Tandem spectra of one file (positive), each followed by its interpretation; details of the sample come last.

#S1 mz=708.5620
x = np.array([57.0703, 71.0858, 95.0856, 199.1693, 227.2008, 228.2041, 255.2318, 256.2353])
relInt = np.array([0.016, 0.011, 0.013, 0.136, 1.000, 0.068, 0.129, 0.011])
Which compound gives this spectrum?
C38H78NO10+; most likely C38H74O10 as [M+NH4]+. No structure assigned. Class: Glycerolipids. tR 9.4 min.
Structure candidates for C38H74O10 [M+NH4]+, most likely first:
  CCCCCCCCCCCC(=O)OCCOCCOCCOCCOCCOCCOCCOC(=O)CCCCCCCCCCC: 0.48
  none of these: 0.52
Peak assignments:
  199.1693: C12H23O2+
  227.2008: C14H27O2+
  255.2318: C16H31O2+

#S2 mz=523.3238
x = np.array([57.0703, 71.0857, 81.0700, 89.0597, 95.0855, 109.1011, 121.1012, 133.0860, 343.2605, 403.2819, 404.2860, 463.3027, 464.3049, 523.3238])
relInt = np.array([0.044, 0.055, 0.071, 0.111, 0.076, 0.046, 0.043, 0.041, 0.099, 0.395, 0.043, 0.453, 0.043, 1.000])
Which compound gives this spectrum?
C27H48NaO8+; most likely C27H48O8 as [M+Na]+. No structure assigned. tR 7.5 min.
Structure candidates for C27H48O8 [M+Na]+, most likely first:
  2,3-diacetyloxypropyl 12-acetyloxyoctadecanoate, CCCCCCC(CCCCCCCCCCC(=O)OCC(COC(C)=O)OC(C)=O)OC(C)=O: 0.12
  none of these: 0.88
Peak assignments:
  57.0703: C4H9+
  71.0857: C5H11+
  81.0700: C6H9+
  95.0855: C7H11+
  109.1011: C8H13+
  121.1012: C9H13+
  343.2605: C21H36NaO2+
  403.2819: C23H40NaO4+
  463.3027: C25H44NaO6+ (C2H4O2 lost)
  523.3238: C27H48NaO8+ (precursor)

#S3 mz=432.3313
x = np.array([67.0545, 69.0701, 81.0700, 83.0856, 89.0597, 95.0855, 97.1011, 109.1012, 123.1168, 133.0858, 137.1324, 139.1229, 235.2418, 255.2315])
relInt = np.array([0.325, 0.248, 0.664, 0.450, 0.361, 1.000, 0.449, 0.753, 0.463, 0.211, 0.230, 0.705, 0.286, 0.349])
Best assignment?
C23H46NO6+; most likely C23H42O6 as [M+NH4]+. No structure assigned. tR 7.9 min.
Peak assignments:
  67.0545: C5H7+
  69.0701: C5H9+
  81.0700: C6H9+
  83.0856: C6H11+
  95.0855: C7H11+
  97.1011: C7H13+
  109.1012: C8H13+
  123.1168: C9H15+
  137.1324: C10H17+
  235.2418: C17H31+
  255.2315: C16H31O2+

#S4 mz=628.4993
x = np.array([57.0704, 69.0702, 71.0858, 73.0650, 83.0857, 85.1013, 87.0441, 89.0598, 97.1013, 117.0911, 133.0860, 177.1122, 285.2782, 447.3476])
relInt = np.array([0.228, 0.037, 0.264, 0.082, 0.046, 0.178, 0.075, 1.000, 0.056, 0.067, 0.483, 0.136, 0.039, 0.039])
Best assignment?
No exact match. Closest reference: Polidocanol, CCCCCCCCCCCCOCCOCCOCCOCCOCCOCCOCCOCCOCCO ([M+NH4]+ 600.4681), shifted by +28.0313 (+C2H4). Likely C32H66O10, observed as [M+NH4]+. Most simply C2H4 more (chain two carbons longer, or two methyls), position undetermined. tR 7.6 min.
Peak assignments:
  57.0704: C4H9+
  69.0702: C5H9+
  71.0858: C5H11+
  73.0650: C4H9O+
  83.0857: C6H11+
  85.1013: C6H13+
  87.0441: C4H7O2+
  89.0598: C4H9O2+
  97.1013: C7H13+
  117.0911: C6H13O2+
  177.1122: C8H17O4+
  285.2782: C18H37O2+

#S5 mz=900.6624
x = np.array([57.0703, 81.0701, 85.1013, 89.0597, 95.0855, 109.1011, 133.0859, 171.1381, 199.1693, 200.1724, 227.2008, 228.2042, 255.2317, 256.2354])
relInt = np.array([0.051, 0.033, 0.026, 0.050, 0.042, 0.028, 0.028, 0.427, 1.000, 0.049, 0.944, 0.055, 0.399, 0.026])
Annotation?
C46H94NO15+; most likely C46H90O15 as [M+NH4]+. No structure assigned. Class: Glycerolipids. tR 8.9 min.
Structure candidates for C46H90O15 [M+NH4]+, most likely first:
  CCCCCCCCCCCC(=O)OCCOCCOCCOCCOCCOCCOCCOCCOCCOCCOCCOCCOC(=O)CCCCCCCCC: 0.48
  CCCCCCCCCCCCCC(=O)OCCOCCOCCOCCOCCOCCOCCOCCOCCOCCOCCOCCOC(=O)CCCCCCC (in silico): 0.08
  none of these: 0.44
Peak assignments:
  57.0703: C4H9+
  89.0597: C4H9O2+
  95.0855: C7H11+
  171.1381: C10H19O2+
  199.1693: C12H23O2+
  227.2008: C14H27O2+
  255.2317: C16H31O2+

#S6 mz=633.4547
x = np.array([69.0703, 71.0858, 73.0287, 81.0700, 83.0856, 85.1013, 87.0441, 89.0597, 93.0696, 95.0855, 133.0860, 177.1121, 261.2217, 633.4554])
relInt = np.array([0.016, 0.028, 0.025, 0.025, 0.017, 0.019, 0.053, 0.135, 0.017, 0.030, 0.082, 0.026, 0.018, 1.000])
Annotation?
C32H66NaO10+; most likely C32H66O10 as [M+Na]+. No structure assigned. Class: Organooxygen compounds. This ion alone may not settle the call. tR 7.6 min.
Peak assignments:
  69.0703: C5H9+
  71.0858: C5H11+
  73.0287: C3H5O2+
  81.0700: C6H9+
  83.0856: C6H11+
  85.1013: C6H13+
  87.0441: C4H7O2+
  89.0597: C4H9O2+
  93.0696: C7H9+
  95.0855: C7H11+
  177.1121: C8H17O4+
  261.2217: C18H29O+
  633.4554: C32H66NaO10+ (precursor)

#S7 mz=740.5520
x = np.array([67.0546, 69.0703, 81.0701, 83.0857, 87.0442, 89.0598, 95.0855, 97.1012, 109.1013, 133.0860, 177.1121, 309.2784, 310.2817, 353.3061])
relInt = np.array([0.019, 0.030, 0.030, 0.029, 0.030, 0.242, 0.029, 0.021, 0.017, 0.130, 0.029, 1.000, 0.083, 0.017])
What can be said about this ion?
C38H78NO12+; most likely C38H74O12 as [M+NH4]+. No structure assigned. Class: Fatty Acyls. tR 8.0 min.
Structure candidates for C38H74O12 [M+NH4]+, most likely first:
  CCCCCCCCC=CCCCCCCCC(=O)OCCOCCOCCOCCOCCOCCOCCOCCOCCOCCO (in silico): 0.22
  none of these: 0.78
Peak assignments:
  89.0598: C4H9O2+
  309.2784: C20H37O2+

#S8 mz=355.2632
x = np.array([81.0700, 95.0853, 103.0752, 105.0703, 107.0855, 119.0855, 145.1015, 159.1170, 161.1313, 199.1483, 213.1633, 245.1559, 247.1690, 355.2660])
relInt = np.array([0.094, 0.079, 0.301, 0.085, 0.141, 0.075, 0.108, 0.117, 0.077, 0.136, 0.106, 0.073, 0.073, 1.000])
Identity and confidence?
No annotation. tR 9.4 min.

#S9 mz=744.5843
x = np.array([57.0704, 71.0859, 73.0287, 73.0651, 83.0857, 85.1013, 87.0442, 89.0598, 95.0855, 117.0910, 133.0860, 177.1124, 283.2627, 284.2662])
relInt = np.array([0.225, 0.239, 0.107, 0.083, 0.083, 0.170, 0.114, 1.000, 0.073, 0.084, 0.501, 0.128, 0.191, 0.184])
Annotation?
C38H82NO12+; most likely C38H78O12 as [M+NH4]+. No structure assigned. Class: Organooxygen compounds. tR 8.3 min.
Structure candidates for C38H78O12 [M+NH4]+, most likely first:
  CCCCCCCCCCCCCCCCOCCOCCOCCOCCOCCOCCOCCOCCOCCOCCOCCO: 0.44
  none of these: 0.56
Peak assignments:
  57.0704: C4H9+
  71.0859: C5H11+
  73.0287: C3H5O2+
  73.0651: C4H9O+
  83.0857: C6H11+
  85.1013: C6H13+
  87.0442: C4H7O2+
  89.0598: C4H9O2+
  95.0855: C7H11+
  117.0910: C6H13O2+
  177.1124: C8H17O4+
  283.2627: C18H35O2+

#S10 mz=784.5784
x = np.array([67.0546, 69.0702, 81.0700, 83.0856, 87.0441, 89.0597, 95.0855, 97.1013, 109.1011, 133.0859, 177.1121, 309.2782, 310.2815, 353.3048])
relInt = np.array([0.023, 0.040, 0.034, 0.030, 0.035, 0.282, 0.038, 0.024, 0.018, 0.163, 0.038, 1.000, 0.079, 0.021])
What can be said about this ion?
C40H82NO13+; most likely C40H78O13 as [M+NH4]+. No structure assigned. tR 8.0 min.
Structure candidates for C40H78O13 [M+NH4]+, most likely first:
  CCCCCCCCC=CCCCCCCCC(=O)OCCOCCOCCOCCOCCOCCOCCOCCOCCOCCOCCO (in silico): 0.20
  none of these: 0.80
Peak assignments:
  69.0702: C5H9+
  89.0597: C4H9O2+
  309.2782: C20H37O2+

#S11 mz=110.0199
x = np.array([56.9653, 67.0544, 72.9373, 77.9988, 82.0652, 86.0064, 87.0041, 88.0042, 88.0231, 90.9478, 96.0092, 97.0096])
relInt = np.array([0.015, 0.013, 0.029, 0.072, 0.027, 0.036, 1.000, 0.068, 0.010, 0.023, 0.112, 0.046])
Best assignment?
No annotation. tR 7.9 min.

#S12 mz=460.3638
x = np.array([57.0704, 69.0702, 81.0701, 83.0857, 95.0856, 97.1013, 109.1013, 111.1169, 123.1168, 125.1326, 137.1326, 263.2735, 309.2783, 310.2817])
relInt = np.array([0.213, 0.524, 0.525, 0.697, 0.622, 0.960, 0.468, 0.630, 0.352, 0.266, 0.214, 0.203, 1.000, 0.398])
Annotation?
C25H50NO6+; most likely C25H46O6 as [M+NH4]+. No structure assigned. tR 8.2 min.
Peak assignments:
  57.0704: C4H9+
  69.0702: C5H9+
  81.0701: C6H9+
  83.0857: C6H11+
  95.0856: C7H11+
  97.1013: C7H13+
  109.1013: C8H13+
  111.1169: C8H15+
  123.1168: C9H15+
  125.1326: C9H17+
  137.1326: C10H17+
  263.2735: C19H35+
  309.2783: C20H37O2+

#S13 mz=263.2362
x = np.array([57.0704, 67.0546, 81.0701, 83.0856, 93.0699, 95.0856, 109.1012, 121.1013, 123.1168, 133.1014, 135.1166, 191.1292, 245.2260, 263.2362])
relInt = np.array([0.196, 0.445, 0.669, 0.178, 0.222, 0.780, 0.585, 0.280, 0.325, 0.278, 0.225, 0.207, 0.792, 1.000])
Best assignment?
The ion is C18H31O+. Class: Fatty Acyls. tR 7.9 min.
Peak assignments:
  57.0704: C4H9+
  67.0546: C5H7+
  81.0701: C6H9+
  83.0856: C6H11+
  93.0699: C7H9+
  95.0856: C7H11+
  109.1012: C8H13+
  121.1013: C9H13+
  123.1168: C9H15+
  135.1166: C10H15+
  245.2260: C18H29+ (H2O lost)
  263.2362: C18H31O+ (precursor)

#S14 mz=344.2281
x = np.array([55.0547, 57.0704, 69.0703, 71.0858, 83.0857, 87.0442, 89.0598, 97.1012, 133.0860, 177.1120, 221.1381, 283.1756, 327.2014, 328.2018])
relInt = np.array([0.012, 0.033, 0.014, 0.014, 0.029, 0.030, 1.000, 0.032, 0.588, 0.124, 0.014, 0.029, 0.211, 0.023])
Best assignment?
Best structure, with high confidence: heptaethylene glycol, OCCOCCOCCOCCOCCOCCOCCO (C14H30O8, [M+NH4]+). Class: Organooxygen compounds. tR 8.2 min.
Structure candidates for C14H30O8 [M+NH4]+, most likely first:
  heptaethylene glycol, OCCOCCOCCOCCOCCOCCOCCO: 0.96
  none of these: 0.04
Peak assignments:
  89.0598: C4H9O2+ (piece *CCOCCO)
  177.1120: C8H17O4+ (piece *CCOCCOCCOCCO)
  327.2014: C14H31O8+ (NH3 lost)

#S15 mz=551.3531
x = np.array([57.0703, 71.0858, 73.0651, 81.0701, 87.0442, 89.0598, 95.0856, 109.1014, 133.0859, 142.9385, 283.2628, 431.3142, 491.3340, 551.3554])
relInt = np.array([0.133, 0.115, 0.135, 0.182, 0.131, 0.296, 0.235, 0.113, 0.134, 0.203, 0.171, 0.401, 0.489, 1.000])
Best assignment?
C29H52NaO8+; most likely C29H52O8 as [M+Na]+. No structure assigned. tR 8.0 min.
Peak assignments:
  57.0703: C4H9+
  71.0858: C5H11+
  73.0651: C4H9O+
  81.0701: C6H9+
  87.0442: C4H7O2+
  95.0856: C7H11+
  109.1014: C8H13+
  283.2628: C18H35O2+
  491.3340: C27H48NaO6+ (C2H4O2 lost)
  551.3554: C29H52NaO8+ (precursor)

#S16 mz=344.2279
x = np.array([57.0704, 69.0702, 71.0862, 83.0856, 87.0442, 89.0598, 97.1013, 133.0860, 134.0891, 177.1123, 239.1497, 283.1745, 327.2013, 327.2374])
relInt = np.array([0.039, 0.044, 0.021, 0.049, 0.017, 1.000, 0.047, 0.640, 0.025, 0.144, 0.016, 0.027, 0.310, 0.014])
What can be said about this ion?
Best structure, with high confidence: heptaethylene glycol, OCCOCCOCCOCCOCCOCCOCCO (C14H30O8, [M+NH4]+). Class: Organooxygen compounds. tR 8.8 min.
Structure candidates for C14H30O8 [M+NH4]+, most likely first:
  heptaethylene glycol, OCCOCCOCCOCCOCCOCCOCCO: 0.95
  none of these: 0.05
Peak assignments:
  69.0702: C5H9+
  83.0856: C6H11+
  89.0598: C4H9O2+ (piece *CCOCCO)
  97.1013: C7H13+
  177.1123: C8H17O4+ (piece *CCOCCOCCOCCO)
  327.2013: C14H31O8+ (NH3 lost)

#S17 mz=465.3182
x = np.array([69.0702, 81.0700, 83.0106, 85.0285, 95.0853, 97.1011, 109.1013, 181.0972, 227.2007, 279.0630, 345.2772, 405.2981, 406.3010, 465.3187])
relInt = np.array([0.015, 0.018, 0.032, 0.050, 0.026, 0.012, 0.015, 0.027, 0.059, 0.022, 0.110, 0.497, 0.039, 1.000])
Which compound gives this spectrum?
C25H46NaO6+; most likely C25H46O6 as [M+Na]+. No structure assigned. tR 8.2 min.
Peak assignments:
  83.0106: C2H4NaO2+
  85.0285: C4H5O2+
  95.0853: C7H11+
  227.2007: C14H27O2+
  345.2772: C21H38NaO2+
  405.2981: C23H42NaO4+ (C2H4O2 lost)
  465.3187: C25H46NaO6+ (precursor)

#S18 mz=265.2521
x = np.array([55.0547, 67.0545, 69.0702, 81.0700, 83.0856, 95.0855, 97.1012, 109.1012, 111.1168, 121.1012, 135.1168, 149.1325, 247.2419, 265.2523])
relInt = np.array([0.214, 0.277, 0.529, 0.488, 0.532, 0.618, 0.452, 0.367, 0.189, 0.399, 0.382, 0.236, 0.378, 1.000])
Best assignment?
The ion is C18H33O+. Class: Fatty Acyls. tR 7.7 min.
Peak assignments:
  55.0547: C4H7+
  67.0545: C5H7+
  69.0702: C5H9+
  81.0700: C6H9+
  83.0856: C6H11+
  95.0855: C7H11+
  97.1012: C7H13+
  109.1012: C8H13+
  111.1168: C8H15+
  121.1012: C9H13+
  135.1168: C10H15+
  149.1325: C11H17+
  247.2419: C18H31+ (H2O lost)
  265.2523: C18H33O+ (precursor)

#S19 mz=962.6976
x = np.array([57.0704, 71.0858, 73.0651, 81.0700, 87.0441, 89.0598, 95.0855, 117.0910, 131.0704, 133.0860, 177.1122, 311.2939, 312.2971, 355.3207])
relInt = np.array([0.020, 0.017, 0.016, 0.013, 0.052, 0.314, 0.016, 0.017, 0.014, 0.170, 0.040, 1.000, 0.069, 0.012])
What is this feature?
C48H100NO17+; most likely C48H96O17 as [M+NH4]+. No structure assigned. tR 8.4 min.
Structure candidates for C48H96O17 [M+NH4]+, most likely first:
  CCCCCCCCCCCCCCCCCC(=O)OCCOCCOCCOCCOCCOCCOCCOCCOCCOCCOCCOCCOCCOCCOCCO (in silico): 0.20
  none of these: 0.80
Peak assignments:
  87.0441: C4H7O2+
  89.0598: C4H9O2+
  177.1122: C8H17O4+
  311.2939: C20H39O2+

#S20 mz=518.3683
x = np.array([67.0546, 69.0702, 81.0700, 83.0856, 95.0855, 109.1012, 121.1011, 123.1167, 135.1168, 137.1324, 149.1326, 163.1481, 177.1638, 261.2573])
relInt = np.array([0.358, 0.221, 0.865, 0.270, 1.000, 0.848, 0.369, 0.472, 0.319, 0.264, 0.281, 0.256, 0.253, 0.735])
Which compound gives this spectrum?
C27H52NO8+; most likely C27H48O8 as [M+NH4]+. No structure assigned. Class: Carboxylic acids and derivatives. tR 7.6 min.
Peak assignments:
  67.0546: C5H7+
  69.0702: C5H9+
  81.0700: C6H9+
  83.0856: C6H11+
  95.0855: C7H11+
  109.1012: C8H13+
  121.1011: C9H13+
  123.1167: C9H15+
  135.1168: C10H15+
  137.1324: C10H17+
  149.1326: C11H17+
  163.1481: C12H19+
  177.1638: C13H21+
  261.2573: C19H33+

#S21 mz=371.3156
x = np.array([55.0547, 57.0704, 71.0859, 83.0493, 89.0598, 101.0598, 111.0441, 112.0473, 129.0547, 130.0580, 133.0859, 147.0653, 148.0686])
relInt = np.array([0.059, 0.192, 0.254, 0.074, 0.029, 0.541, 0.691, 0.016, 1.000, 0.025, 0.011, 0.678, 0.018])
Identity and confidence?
Putatively Di(2-ethylhexyl) adipate (C22H42O4, [M+H]+): CCCCC(CC)COC(=O)CCCCC(=O)OCC(CC)CCCC Isomers are not excluded. Class: Lipids and lipid-like molecules / Fatty Acyls. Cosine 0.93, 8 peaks. tR 8.8 min.
Peak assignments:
  55.0547: C4H7+
  57.0704: C4H9+ (piece *CCCC)
  71.0859: C5H11+
  83.0493: C5H7O+
  101.0598: C5H9O2+
  111.0441: C6H7O2+
  129.0547: C6H9O3+
  147.0653: C6H11O4+

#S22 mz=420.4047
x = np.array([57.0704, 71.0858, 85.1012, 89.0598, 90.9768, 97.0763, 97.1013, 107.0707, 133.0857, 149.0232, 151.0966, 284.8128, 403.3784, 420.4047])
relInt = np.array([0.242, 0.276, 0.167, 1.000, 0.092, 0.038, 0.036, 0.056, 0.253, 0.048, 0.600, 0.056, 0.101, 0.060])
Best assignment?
C24H54NO4+; most likely C24H50O4 as [M+NH4]+. No structure assigned. Class: Organooxygen compounds. tR 9.1 min.
Structure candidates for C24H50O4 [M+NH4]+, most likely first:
  2-[2-(2-octadecoxyethoxy)ethoxy]ethanol, CCCCCCCCCCCCCCCCCCOCCOCCOCCO: 0.46
  CC(C)CCCCCCCCCCCCCCCOCCOCCOCCO (in silico): 0.06
  none of these: 0.48
Peak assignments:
  57.0704: C4H9+
  71.0858: C5H11+
  85.1012: C6H13+
  107.0707: C4H11O3+
  151.0966: C6H15O4+
  403.3784: C24H51O4+ (NH3 lost)
  420.4047: C24H54NO4+ (precursor)

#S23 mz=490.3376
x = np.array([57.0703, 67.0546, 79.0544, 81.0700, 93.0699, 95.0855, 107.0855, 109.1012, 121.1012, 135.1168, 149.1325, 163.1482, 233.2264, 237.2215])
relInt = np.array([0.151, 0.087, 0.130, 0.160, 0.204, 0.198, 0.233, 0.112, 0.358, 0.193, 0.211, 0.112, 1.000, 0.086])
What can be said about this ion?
C25H48NO8+; most likely C25H44O8 as [M+NH4]+. No structure assigned. Class: Carboxylic acids and derivatives. tR 7.6 min.
Peak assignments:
  57.0703: C4H9+
  67.0546: C5H7+
  79.0544: C6H7+
  81.0700: C6H9+
  93.0699: C7H9+
  95.0855: C7H11+
  107.0855: C8H11+
  109.1012: C8H13+
  121.1012: C9H13+
  135.1168: C10H15+
  149.1325: C11H17+
  163.1482: C12H19+
  233.2264: C17H29+
  237.2215: C16H29O+

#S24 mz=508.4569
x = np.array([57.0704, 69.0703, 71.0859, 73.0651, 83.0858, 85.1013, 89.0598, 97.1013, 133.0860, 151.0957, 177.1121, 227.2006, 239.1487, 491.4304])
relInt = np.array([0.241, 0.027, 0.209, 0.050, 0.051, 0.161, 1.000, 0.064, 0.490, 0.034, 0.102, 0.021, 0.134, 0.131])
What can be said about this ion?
C28H62NO6+; most likely C28H58O6 as [M+NH4]+. No structure assigned. Class: Organooxygen compounds. tR 9.0 min.
Structure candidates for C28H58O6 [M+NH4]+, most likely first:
  2-[2-[2-[2-(2-octadecoxyethoxy)ethoxy]ethoxy]ethoxy]ethanol, CCCCCCCCCCCCCCCCCCOCCOCCOCCOCCOCCO: 0.49
  none of these: 0.51
Peak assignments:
  57.0704: C4H9+
  71.0859: C5H11+
  73.0651: C4H9O+
  83.0858: C6H11+
  85.1013: C6H13+
  97.1013: C7H13+
  239.1487: C10H23O6+
  491.4304: C28H59O6+ (NH3 lost)

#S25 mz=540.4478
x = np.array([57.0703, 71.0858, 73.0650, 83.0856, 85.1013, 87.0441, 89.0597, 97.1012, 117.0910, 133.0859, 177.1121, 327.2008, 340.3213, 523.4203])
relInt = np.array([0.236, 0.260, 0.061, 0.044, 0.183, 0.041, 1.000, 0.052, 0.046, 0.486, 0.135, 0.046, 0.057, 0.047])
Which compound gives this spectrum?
C28H62NO8+; most likely C28H58O8 as [M+NH4]+. No structure assigned. Class: Organooxygen compounds. tR 7.7 min.
Structure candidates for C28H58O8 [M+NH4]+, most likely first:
  CCCCCCCCCCCCCCOCCOCCOCCOCCOCCOCCOCCO: 0.48
  none of these: 0.52
Peak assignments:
  57.0703: C4H9+
  71.0858: C5H11+
  73.0650: C4H9O+
  83.0856: C6H11+
  85.1013: C6H13+
  87.0441: C4H7O2+
  97.1012: C7H13+
  117.0910: C6H13O2+
  327.2008: C14H31O8+
  523.4203: C28H59O8+ (NH3 lost)

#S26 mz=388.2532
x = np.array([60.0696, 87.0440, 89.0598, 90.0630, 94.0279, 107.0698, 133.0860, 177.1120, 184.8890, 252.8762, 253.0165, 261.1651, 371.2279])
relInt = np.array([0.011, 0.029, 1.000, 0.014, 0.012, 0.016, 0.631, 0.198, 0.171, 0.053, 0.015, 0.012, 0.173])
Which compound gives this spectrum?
Best structure, with high confidence: Octaethylene glycol, OCCOCCOCCOCCOCCOCCOCCOCCO (C16H34O9, [M+NH4]+). Class: Organooxygen compounds. tR 9.3 min.
Structure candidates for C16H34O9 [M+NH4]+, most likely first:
  Octaethylene glycol, OCCOCCOCCOCCOCCOCCOCCOCCO: 0.91
  none of these: 0.09
Peak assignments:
  89.0598: C4H9O2+ (piece *CCOCCO)
  177.1120: C8H17O4+ (piece *CCOCCOCCOCCO)
  371.2279: C16H35O9+ (NH3 lost)

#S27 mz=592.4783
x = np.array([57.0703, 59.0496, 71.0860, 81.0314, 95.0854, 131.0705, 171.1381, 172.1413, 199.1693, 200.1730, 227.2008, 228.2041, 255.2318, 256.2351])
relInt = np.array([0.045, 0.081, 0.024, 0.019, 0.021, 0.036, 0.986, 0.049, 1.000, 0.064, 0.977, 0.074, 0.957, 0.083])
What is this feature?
C32H66NO8+; most likely C32H62O8 as [M+NH4]+. No structure assigned. Class: Glycerolipids. tR 9.2 min.
Structure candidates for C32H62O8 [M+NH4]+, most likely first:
  CCCCCCCCCCCCCC(=O)OCCOCCOCCOCCOCCOC(=O)CCCCCCC (in silico): 0.20
  CCCCCCCCCCCC(=O)OCCOCCOCCOCCOCCOC(=O)CCCCCCCCC: 0.04
  none of these: 0.76
Peak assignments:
  57.0703: C4H9+
  59.0496: C3H7O+
  171.1381: C10H19O2+
  199.1693: C12H23O2+
  227.2008: C14H27O2+
  255.2318: C16H31O2+

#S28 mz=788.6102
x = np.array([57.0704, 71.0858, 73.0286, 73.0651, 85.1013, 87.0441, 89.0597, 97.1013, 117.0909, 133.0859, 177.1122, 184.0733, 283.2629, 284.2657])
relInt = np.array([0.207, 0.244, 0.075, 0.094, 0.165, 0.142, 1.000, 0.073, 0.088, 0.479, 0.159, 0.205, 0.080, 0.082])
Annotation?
C40H86NO13+; most likely C40H82O13 as [M+NH4]+. No structure assigned. Class: Organooxygen compounds. tR 8.2 min.
Structure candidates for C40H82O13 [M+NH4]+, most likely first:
  CCCCCCCCCCCCCCCCOCCOCCOCCOCCOCCOCCOCCOCCOCCOCCOCCOCCO: 0.30
  none of these: 0.70
Peak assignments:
  57.0704: C4H9+
  71.0858: C5H11+
  73.0286: C3H5O2+
  73.0651: C4H9O+
  85.1013: C6H13+
  87.0441: C4H7O2+
  89.0597: C4H9O2+
  97.1013: C7H13+
  117.0909: C6H13O2+
  177.1122: C8H17O4+
  184.0733: C9H12O4+•
  283.2629: C18H35O2+

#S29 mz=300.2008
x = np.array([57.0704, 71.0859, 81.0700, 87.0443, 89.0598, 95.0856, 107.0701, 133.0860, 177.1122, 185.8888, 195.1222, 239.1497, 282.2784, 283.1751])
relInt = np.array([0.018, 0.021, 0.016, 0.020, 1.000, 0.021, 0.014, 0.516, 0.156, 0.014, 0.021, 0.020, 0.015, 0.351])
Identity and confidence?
Best structure, with high confidence: Hexaethylene glycol, OCCOCCOCCOCCOCCOCCO (C12H26O7, [M+NH4]+). Class: Organooxygen compounds. tR 8.8 min.
Structure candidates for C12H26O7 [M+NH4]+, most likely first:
  Hexaethylene glycol, OCCOCCOCCOCCOCCOCCO: 0.94
  none of these: 0.06
Peak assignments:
  89.0598: C4H9O2+ (piece *CCOCCO)
  283.1751: C12H27O7+ (NH3 lost)

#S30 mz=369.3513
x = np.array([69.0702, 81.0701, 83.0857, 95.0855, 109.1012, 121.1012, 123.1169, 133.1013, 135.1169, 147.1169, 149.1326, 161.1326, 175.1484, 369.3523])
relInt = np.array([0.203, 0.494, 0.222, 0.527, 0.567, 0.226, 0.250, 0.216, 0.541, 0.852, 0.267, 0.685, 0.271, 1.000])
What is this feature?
The ion is C27H45+. Class: Steroids and steroid derivatives. tR 8.4 min.
Peak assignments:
  69.0702: C5H9+
  81.0701: C6H9+
  83.0857: C6H11+
  95.0855: C7H11+
  109.1012: C8H13+
  121.1012: C9H13+
  123.1169: C9H15+
  135.1169: C10H15+
  147.1169: C11H15+
  149.1326: C11H17+
  161.1326: C12H17+
  175.1484: C13H19+
  369.3523: C27H45+ (precursor)

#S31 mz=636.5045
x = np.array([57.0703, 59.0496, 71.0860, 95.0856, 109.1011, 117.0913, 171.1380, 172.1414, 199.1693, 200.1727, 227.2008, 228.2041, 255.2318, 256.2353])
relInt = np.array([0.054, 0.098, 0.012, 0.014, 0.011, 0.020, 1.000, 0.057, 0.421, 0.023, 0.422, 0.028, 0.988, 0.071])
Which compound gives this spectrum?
C34H70NO9+; most likely C34H66O9 as [M+NH4]+. No structure assigned. tR 9.1 min.
Structure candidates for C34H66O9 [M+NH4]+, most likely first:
  CCCCCCCCCCCCCC(=O)OCCOCCOCCOCCOCCOCCOC(=O)CCCCCCC (in silico): 0.20
  CCCCCCCCCCCC(=O)OCCOCCOCCOCCOCCOCCOC(=O)CCCCCCCCC: 0.03
  none of these: 0.77
Peak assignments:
  57.0703: C4H9+
  59.0496: C3H7O+
  171.1380: C10H19O2+
  199.1693: C12H23O2+
  227.2008: C14H27O2+
  255.2318: C16H31O2+

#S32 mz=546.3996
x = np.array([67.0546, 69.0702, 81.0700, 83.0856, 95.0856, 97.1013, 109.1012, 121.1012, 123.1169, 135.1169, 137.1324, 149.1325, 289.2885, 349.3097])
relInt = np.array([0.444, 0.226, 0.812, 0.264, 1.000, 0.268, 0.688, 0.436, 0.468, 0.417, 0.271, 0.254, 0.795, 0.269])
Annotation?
C29H56NO8+; most likely C29H52O8 as [M+NH4]+. No structure assigned. Class: Carboxylic acids and derivatives. tR 8.3 min.
Peak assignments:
  67.0546: C5H7+
  69.0702: C5H9+
  81.0700: C6H9+
  83.0856: C6H11+
  95.0856: C7H11+
  97.1013: C7H13+
  109.1012: C8H13+
  121.1012: C9H13+
  123.1169: C9H15+
  135.1169: C10H15+
  137.1324: C10H17+
  149.1325: C11H17+
  289.2885: C21H37+
  349.3097: C23H41O2+

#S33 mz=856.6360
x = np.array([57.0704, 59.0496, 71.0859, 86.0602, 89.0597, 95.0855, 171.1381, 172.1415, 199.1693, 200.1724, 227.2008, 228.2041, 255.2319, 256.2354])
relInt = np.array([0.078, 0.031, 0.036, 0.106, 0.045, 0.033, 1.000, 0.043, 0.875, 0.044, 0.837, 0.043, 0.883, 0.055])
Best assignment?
C44H90NO14+; most likely C44H86O14 as [M+NH4]+. No structure assigned. tR 8.9 min.
Structure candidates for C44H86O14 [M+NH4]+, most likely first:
  CCCCCCCCCCCC(=O)OCCOCCOCCOCCOCCOCCOCCOCCOCCOCCOCCOC(=O)CCCCCCCCC: 0.25
  CCCCCCCCCCCCCC(=O)OCCOCCOCCOCCOCCOCCOCCOCCOCCOCCOCCOC(=O)CCCCCCC (in silico): 0.16
  none of these: 0.59
Peak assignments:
  57.0704: C4H9+
  89.0597: C4H9O2+
  171.1381: C10H19O2+
  199.1693: C12H23O2+
  227.2008: C14H27O2+
  255.2319: C16H31O2+

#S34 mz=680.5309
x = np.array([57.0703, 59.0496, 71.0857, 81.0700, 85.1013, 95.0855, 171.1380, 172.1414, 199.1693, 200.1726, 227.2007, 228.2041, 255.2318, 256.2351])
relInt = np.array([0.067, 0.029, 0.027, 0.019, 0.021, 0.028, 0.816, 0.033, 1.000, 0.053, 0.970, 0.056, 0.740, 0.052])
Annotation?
C36H74NO10+; most likely C36H70O10 as [M+NH4]+. No structure assigned. Class: Fatty Acyls. tR 9.1 min.
Structure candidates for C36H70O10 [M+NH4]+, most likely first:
  CCCCCCCCCCCC(=O)OCCOCCOCCOCCOCCOCCOCCOC(=O)CCCCCCCCC: 0.50
  CCCCCCCCCCCCCC(=O)OCCOCCOCCOCCOCCOCCOCCOC(=O)CCCCCCC (in silico): 0.06
  none of these: 0.44
Peak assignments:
  57.0703: C4H9+
  171.1380: C10H19O2+
  199.1693: C12H23O2+
  227.2007: C14H27O2+
  255.2318: C16H31O2+

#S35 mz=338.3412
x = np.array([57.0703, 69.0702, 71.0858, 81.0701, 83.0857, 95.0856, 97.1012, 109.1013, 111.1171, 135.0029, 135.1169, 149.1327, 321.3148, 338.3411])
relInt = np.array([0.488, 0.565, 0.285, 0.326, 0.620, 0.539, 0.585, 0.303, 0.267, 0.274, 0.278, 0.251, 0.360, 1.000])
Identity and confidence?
[M+H]+ of FA 22:1 amide, C22H43NO; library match, given at the level the spectrum supports. Class: fatty acid amide. tR 8.9 min.
Peak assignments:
  57.0703: C4H9+
  69.0702: C5H9+
  71.0858: C5H11+
  81.0701: C6H9+
  83.0857: C6H11+
  95.0856: C7H11+
  97.1012: C7H13+
  109.1013: C8H13+
  111.1171: C8H15+
  135.1169: C10H15+
  149.1327: C11H17+
  321.3148: C22H41O+ (NH3 lost)
  338.3411: C22H44NO+ (precursor)

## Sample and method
Organism or sample type: Homo sapiens
MS platform: Q Exactive
Study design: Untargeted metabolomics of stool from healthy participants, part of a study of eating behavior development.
Extract: ethanol-water (9:1)
Method: C18 RP-UHPLC, Q Exactive, positive mode
Material: stool
Clinical group: healthy
Project: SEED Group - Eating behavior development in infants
Keywords: Metabolomics
